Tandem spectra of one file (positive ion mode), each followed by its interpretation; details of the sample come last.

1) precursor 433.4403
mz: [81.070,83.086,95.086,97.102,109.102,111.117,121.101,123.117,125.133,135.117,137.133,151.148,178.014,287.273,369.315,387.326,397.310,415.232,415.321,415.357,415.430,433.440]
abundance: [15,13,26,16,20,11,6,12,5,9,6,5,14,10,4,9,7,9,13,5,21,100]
ion: ["C6H9+","C6H11+","C7H11+","C7H13+","C8H13+","C8H15+","C9H13+","C9H15+","C9H17+","C10H15+","C10H17+","C11H19+",null,null,null,null,null,null,null,null,"C30H55+ loss of H2O","C30H57O+ (precursor)"]
Result: Composition C30H57O+; not identified further. RT 16.1 min.

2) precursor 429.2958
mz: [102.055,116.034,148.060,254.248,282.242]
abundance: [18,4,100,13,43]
ion: ["C4H8NO2+",null,"C5H10NO4+","C16H32NO+","C17H32NO2+"]
Result: Ion C22H41N2O6+, likely [M+H]+ of C22H40N2O6; structure open. Class: Carboxylic acids and derivatives. RT 14.8 min.

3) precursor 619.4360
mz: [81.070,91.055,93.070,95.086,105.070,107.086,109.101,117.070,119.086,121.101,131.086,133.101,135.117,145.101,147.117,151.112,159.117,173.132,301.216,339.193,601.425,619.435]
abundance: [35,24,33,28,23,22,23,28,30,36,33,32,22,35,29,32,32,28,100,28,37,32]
ion: ["C6H9+","C7H7+","C7H9+","C7H11+","C8H9+","C8H11+","C8H13+","C9H9+","C9H11+","C9H13+","C10H11+","C10H13+","C10H15+","C11H13+","C11H15+","C10H15O+","C12H15+","C13H17+","C20H29O2+",null,"C40H57O4+ loss of H2O","C40H59O5+ (precursor)"]
Result: Tentative composition C40H59O5+. RT 14.3 min.

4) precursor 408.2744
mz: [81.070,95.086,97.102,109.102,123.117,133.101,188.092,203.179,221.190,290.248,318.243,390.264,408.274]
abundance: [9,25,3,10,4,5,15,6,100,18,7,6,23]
ion: ["C6H9+","C7H11+",null,"C8H13+","C9H15+","C10H13+","C8H14NO4+","C15H23+","C15H25O+","C19H32NO+","C20H32NO2+ loss of C3H6O3","C23H36NO4+ loss of H2O","C23H38NO5+ (precursor)"]
Result: Composition C23H38NO5+; not identified further. RT 15.3 min.

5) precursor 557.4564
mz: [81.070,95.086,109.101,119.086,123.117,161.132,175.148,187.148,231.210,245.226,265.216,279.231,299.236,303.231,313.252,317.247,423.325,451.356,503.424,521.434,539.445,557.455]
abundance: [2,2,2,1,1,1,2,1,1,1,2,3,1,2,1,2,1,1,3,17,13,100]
ion: ["C6H9+","C7H11+","C8H13+","C9H11+","C9H15+","C12H17+","C13H19+","C14H19+","C17H27+","C18H29+","C17H29O2+","C18H31O2+","C21H31O+","C20H31O2+","C22H33O+","C21H33O2+",null,null,"C36H55O+ loss of 3 H2O","C36H57O2+ loss of 2 H2O","C36H59O3+ loss of H2O","C36H61O4+ (precursor)"]
Result: Composition C36H61O4+; not identified further. RT 14.4 min.

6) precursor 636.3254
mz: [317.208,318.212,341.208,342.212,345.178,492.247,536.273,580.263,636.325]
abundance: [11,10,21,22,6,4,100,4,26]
ion: ["C18H30NaO3+",null,"C20H30NaO3+","C14H32NO8+","C17H26N2NaO4+","C26H35N3NaO5+","C28H39N3NaO6+","C29H39N3NaO8+ loss of C4H8","C33H47N3NaO8+ (precursor)"]
Result: Ion C33H47N3NaO8+, likely [M+Na]+ of C33H47N3O8; structure open. Another ion of the same compound would help confirm this. RT 14.7 min.

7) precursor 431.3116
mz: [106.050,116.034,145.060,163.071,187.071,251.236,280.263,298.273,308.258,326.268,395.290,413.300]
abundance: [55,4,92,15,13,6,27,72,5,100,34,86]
ion: ["C3H8NO3+","C4H6NO3+","C5H9N2O3+","C5H11N2O4+","C7H11N2O4+","C17H31O+","C18H34NO+","C18H36NO2+","C19H34NO2+","C19H36NO3+","C22H39N2O4+ loss of 2 H2O","C22H41N2O5+ loss of H2O"]
Result: Ion C22H43N2O6+, likely [M+H]+ of C22H42N2O6; structure open. Class: Carboxylic acids and derivatives. RT 14.4 min.
Candidates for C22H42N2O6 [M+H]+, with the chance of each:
N-3-hydroxy-13-methyl-hexadecanoyl glycyl-serine, CC(C)CCCCCCCCCCCC(O)CC(=O)NCC(=O)NC(CO)C(=O)O: 0.30
CCCCCCCCCCCCCCC(O)CC(=O)NCC(=O)NC(CO)C(=O)O (in silico): 0.03
CCCC(C)CCCCCCCCCC(O)CC(=O)NCC(=O)NC(CO)C(=O)O: 0.03
other: 0.64

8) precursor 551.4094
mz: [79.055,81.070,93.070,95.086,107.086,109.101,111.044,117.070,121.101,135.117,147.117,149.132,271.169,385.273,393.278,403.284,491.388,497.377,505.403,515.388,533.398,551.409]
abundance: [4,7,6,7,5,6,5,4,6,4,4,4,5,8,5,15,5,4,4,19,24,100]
ion: ["C6H7+","C6H9+","C7H9+","C7H11+","C8H11+","C8H13+","C6H7O2+","C9H9+","C9H13+","C10H15+","C11H15+","C11H17+","C18H23O2+","C25H37O3+","C27H37O2+","C25H39O4+","C34H51O2+ loss of C2H4O2","C36H49O+ loss of 3 H2O","C35H53O2+ loss of CH2O2","C36H51O2+ loss of 2 H2O","C36H53O3+ loss of H2O","C36H55O4+ (precursor)"]
Result: Tentative composition C36H55O4+. RT 14.8 min.

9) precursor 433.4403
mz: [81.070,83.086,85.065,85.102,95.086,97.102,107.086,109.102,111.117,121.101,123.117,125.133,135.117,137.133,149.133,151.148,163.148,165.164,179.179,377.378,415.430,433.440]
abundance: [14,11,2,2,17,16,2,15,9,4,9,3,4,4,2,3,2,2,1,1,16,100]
ion: ["C6H9+","C6H11+","C5H9O+","C6H13+","C7H11+","C7H13+","C8H11+","C8H13+","C8H15+","C9H13+","C9H15+","C9H17+","C10H15+","C10H17+","C11H17+","C11H19+","C12H19+","C12H21+","C13H23+","C26H49O+ loss of C4H8","C30H55+ loss of H2O","C30H57O+ (precursor)"]
Result: Composition C30H57O+; not identified further. RT 16.5 min.

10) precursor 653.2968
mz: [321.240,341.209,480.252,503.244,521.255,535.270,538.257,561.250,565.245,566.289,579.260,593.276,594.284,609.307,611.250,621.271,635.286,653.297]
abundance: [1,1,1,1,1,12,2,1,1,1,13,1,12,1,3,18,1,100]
ion: [null,null,null,null,null,null,"C32H34N4O4+•","C34H33N4O4+ loss of C3H8O3","C33H33N4O5+ loss of C4H8O2",null,"C34H35N4O5+ loss of C3H6O2","C35H37N4O5+ loss of C2H4O2","C35H38N4O5+•","C36H41N4O5+ loss of CO2","C34H35N4O7+ loss of C3H6","C36H37N4O6+ loss of CH4O","C37H39N4O6+ loss of H2O","C37H41N4O7+ (precursor)"]
Result: Ion C37H41N4O7+, likely [M+H]+ of C37H40N4O7; structure open. Class: Tetrapyrroles and derivatives. RT 17.2 min.
Candidates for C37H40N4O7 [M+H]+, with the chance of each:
C=Cc1c(C)c2cc3nc(c4c5nc(cc6[nH]c(cc1[nH]2)c(C)c6CC)C(C)=C5C(=O)OC4(OC)C(=O)OC)C(CCC(=O)OC)C3C: 0.29
C=Cc1c2[nH]c(c1C)C=C1N=C(C(=C(O)C(=O)OC)C3=NC(=CC4=NC(=C2)C(C)=C4CC)C(C)=C3C(=O)OC)C(CCC(=O)OC)C1C: 0.24
CCC1=C(C=O)c2cc3[nH]c(cc4nc(c5c6[nH]c(cc1n2)c(C)c6C(=O)C5(OC)C(=O)OC)C(CCC(=O)OC)C4C)c(C)c3CC (in silico): 0.03
other: 0.44

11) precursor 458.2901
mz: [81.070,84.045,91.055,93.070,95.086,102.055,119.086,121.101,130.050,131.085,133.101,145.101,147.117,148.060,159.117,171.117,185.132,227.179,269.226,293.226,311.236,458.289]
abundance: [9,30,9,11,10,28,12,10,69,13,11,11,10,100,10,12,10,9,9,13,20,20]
ion: ["C6H9+","C4H6NO+","C7H7+","C7H9+","C7H11+","C4H8NO2+","C9H11+","C9H13+","C5H8NO3+","C10H11+","C10H13+","C11H13+","C11H15+","C5H10NO4+","C12H15+","C13H15+","C14H17+","C17H23+","C20H29+","C22H29+","C22H31O+","C27H40NO5+ (precursor)"]
Result: Ion C27H40NO5+, likely [M+H]+ of C27H39NO5; structure open. Class: Carboxylic acids and derivatives. RT 14.9 min.

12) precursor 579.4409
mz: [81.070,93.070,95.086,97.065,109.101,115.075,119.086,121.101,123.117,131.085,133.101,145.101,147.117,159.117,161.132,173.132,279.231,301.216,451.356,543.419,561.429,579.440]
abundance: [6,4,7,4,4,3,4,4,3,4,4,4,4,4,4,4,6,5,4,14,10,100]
ion: ["C6H9+","C7H9+","C7H11+","C6H9O+","C8H13+","C6H11O2+","C9H11+","C9H13+","C9H15+","C10H11+","C10H13+","C11H13+","C11H15+","C12H15+","C12H17+","C13H17+","C18H31O2+","C20H29O2+","C31H47O2+","C38H55O2+ loss of 2 H2O","C38H57O3+ loss of H2O","C38H59O4+ (precursor)"]
Result: Composition C38H59O4+; not identified further. RT 14.4 min.

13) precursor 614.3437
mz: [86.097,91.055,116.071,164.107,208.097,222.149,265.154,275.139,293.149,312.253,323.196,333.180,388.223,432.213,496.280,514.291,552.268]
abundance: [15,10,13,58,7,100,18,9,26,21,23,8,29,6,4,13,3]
ion: ["C5H12N+","C7H7+","C5H10NO2+","C10H14NO+","C11H14NO3+","C13H20NO2+","C14H21N2O3+","C15H19N2O3+","C15H21N2O4+","C18H34NO3+","C17H27N2O4+","C18H25N2O4+","C21H30N3O4+","C22H30N3O6+","C28H38N3O5+","C28H40N3O6+",null]
Result: Ion C33H48N3O8+, likely [M+H]+ of C33H47N3O8; structure open. RT 14.8 min.

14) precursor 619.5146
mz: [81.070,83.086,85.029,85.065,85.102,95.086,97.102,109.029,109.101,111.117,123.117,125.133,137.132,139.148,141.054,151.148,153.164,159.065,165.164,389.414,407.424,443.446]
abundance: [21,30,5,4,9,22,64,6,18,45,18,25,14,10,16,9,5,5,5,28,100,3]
ion: ["C6H9+","C6H11+","C4H5O2+",null,"C6H13+","C7H11+","C7H13+","C6H5O2+","C8H13+","C8H15+","C9H15+","C9H17+","C10H17+","C10H19+","C7H9O3+","C11H19+","C11H21+","C7H11O4+","C12H21+",null,"C28H55O+",null]
Result: Ion C35H71O8+, likely [M+H]+ of C35H70O8; structure open. RT 16.9 min.

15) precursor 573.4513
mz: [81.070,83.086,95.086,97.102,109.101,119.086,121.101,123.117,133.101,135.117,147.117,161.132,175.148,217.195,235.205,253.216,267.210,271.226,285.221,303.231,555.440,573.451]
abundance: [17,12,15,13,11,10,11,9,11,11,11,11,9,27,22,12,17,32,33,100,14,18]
ion: ["C6H9+","C6H11+","C7H11+","C7H13+","C8H13+","C9H11+","C9H13+","C9H15+","C10H13+","C10H15+","C11H15+","C12H17+","C13H19+","C16H25+","C16H27O+","C16H29O2+","C20H27+","C16H31O3+","C20H29O+","C20H31O2+","C36H59O4+ loss of H2O","C36H61O5+ (precursor)"]
Result: Composition C36H61O5+; not identified further. RT 14.6 min.

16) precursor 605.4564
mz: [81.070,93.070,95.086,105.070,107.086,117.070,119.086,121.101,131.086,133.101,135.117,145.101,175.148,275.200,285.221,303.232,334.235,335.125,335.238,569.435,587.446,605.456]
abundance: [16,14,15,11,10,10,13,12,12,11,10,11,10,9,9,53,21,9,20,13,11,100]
ion: ["C6H9+","C7H9+","C7H11+","C8H9+","C8H11+","C9H9+","C9H11+","C9H13+","C10H11+","C10H13+","C10H15+","C11H13+","C13H19+","C18H27O2+","C20H29O+","C20H31O2+",null,null,null,"C40H57O2+ loss of 2 H2O","C40H59O3+ loss of H2O","C40H61O4+ (precursor)"]
Result: Composition C40H61O4+; not identified further. RT 14.8 min.

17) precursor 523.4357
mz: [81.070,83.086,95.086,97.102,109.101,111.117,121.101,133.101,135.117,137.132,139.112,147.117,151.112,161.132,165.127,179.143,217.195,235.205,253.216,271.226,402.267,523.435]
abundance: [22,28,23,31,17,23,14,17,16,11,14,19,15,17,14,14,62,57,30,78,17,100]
ion: ["C6H9+","C6H11+","C7H11+","C7H13+","C8H13+","C8H15+","C9H13+","C10H13+","C10H15+","C10H17+","C9H15O+","C11H15+","C10H15O+","C12H17+","C11H17O+","C12H19O+","C16H25+","C16H27O+","C16H29O2+","C16H31O3+",null,"C32H59O5+ (precursor)"]
Result: Composition C32H59O5+; not identified further. RT 14.6 min.

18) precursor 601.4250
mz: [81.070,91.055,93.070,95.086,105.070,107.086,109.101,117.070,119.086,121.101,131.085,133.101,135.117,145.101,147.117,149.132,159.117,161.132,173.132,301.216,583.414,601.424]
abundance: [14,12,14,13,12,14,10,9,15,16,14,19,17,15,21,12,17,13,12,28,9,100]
ion: ["C6H9+","C7H7+","C7H9+","C7H11+","C8H9+","C8H11+","C8H13+","C9H9+","C9H11+","C9H13+","C10H11+","C10H13+","C10H15+","C11H13+","C11H15+","C11H17+","C12H15+","C12H17+","C13H17+","C20H29O2+","C40H55O3+ loss of H2O","C40H57O4+ (precursor)"]
Result: Composition C40H57O4+; not identified further. RT 14.2 min.

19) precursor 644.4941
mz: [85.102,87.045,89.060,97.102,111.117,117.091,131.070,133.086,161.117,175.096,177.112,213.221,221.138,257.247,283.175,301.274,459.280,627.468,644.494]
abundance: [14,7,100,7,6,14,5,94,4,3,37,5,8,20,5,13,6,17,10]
ion: ["C6H13+","C4H7O2+","C4H9O2+","C7H13+","C8H15+","C6H13O2+","C6H11O3+","C6H13O3+","C8H17O3+","C8H15O4+","C8H17O4+","C14H29O+","C10H21O5+","C16H33O2+","C12H27O7+","C18H37O3+","C20H43O11+","C32H67O11+ loss of NH3","C32H70NO11+ (precursor)"]
Result: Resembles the [M+NH4]+ spectrum of Polidocanol (CCCCCCCCCCCCOCCOCCOCCOCCOCCOCCOCCOCCOCCO, m/z 600.4681); the precursor differs by +C2H4O. Likely C32H66O11, observed as [M+NH4]+. RT 15.2 min.

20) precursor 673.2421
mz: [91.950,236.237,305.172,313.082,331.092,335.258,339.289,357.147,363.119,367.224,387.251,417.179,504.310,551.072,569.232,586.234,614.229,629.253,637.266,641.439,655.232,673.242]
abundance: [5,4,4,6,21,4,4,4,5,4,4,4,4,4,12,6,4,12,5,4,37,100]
ion: [null,"C16H30N+","C14H29N2OS2+","C16H13N2O5+",null,"C21H35O3+",null,null,null,null,null,null,"C32H42NO4+",null,null,"C31H39FN2O4S2+•","C32H39FN2O5S2+•","C33H42FN2O5S2+ loss of CO2",null,null,"C34H40FN2O6S2+ loss of H2O","C34H42FN2O7S2+ (precursor)"]
Result: Ion C34H42FN2O7S2+; neutral C34H41FN2O7S2, RDBE 15; structure open. RT 17.5 min.

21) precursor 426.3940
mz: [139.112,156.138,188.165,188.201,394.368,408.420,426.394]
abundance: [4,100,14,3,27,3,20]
ion: [null,"C9H18NO+","C10H22NO2+",null,"C25H48NO2+ loss of CH4O",null,"C26H52NO3+ (precursor)"]
Result: Ion C26H52NO3+, likely [M+H]+ of C26H51NO3; structure open. Class: Fatty Acyls. RT 17.2 min.

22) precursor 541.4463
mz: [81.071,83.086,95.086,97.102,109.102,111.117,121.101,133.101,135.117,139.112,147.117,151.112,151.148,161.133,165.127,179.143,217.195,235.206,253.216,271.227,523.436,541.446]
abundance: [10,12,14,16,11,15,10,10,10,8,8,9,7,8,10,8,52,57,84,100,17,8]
ion: ["C6H9+","C6H11+","C7H11+","C7H13+","C8H13+","C8H15+","C9H13+","C10H13+","C10H15+","C9H15O+","C11H15+","C10H15O+","C11H19+","C12H17+","C11H17O+","C12H19O+","C16H25+","C16H27O+","C16H29O2+","C16H31O3+","C32H59O5+ loss of H2O","C32H61O6+ (precursor)"]
Result: Composition C32H61O6+; not identified further. RT 14.6 min.

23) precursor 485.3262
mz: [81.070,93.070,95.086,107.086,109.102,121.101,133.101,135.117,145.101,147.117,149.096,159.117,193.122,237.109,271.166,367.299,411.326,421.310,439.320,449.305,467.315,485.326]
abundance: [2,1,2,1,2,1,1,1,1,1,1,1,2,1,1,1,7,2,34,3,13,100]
ion: ["C6H9+",null,"C7H11+","C8H11+","C8H13+",null,null,null,null,null,null,null,"C12H17O2+",null,null,"C26H39O+","C28H43O2+ loss of C2H2O3","C29H41O2+ loss of CH2O2 + H2O","C29H43O3+ loss of CH2O2","C30H41O3+ loss of 2 H2O","C30H43O4+ loss of H2O","C30H45O5+ (precursor)"]
Result: Composition C30H45O5+; not identified further. RT 15.6 min.

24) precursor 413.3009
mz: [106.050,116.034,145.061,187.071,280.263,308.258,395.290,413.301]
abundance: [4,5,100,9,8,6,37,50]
ion: ["C3H8NO3+","C4H6NO3+","C5H9N2O3+","C7H11N2O4+","C18H34NO+","C19H34NO2+","C22H39N2O4+ loss of H2O","C22H41N2O5+ (precursor)"]
Result: Composition C22H41N2O5+; not identified further. Another ion of the same compound would help confirm this. RT 14.5 min.

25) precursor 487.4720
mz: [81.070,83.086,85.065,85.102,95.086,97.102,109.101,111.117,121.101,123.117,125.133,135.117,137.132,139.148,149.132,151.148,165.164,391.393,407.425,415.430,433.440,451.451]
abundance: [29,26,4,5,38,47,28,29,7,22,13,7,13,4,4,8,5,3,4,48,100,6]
ion: ["C6H9+","C6H11+",null,"C6H13+","C7H11+","C7H13+","C8H13+","C8H15+","C9H13+","C9H15+","C9H17+","C10H15+","C10H17+",null,null,"C11H19+","C12H21+",null,null,"C30H55+ loss of H8O4","C30H57O+ loss of 3 H2O","C30H59O2+ loss of 2 H2O"]
Result: Composition C30H63O4+; not identified further. Class: Fatty Acyls. RT 16.6 min.

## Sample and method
Organism or sample type: Cyanobacteria
Acquired on: Q Exactive
Preparation in this study: Crude extract, SPE fractions and purified compound analysed by UHR-MS/MS on a Q Exactive at 140k resolution.
Study design: Cyanobacterial crude extract, solid-phase extraction fractions and a purified Rivulariapeptolide were screened by high-resolution MS/MS. The aim was to find and characterise Rivulariapeptolide derivatives. There is no replicated experimental design.
This injection: method: Q Exactive, 140k resolution
Study: MS/MS screening of Rivulariapeptolide Extracts
Keywords: Natural Products, Rivulariapeptolide, MS/MS
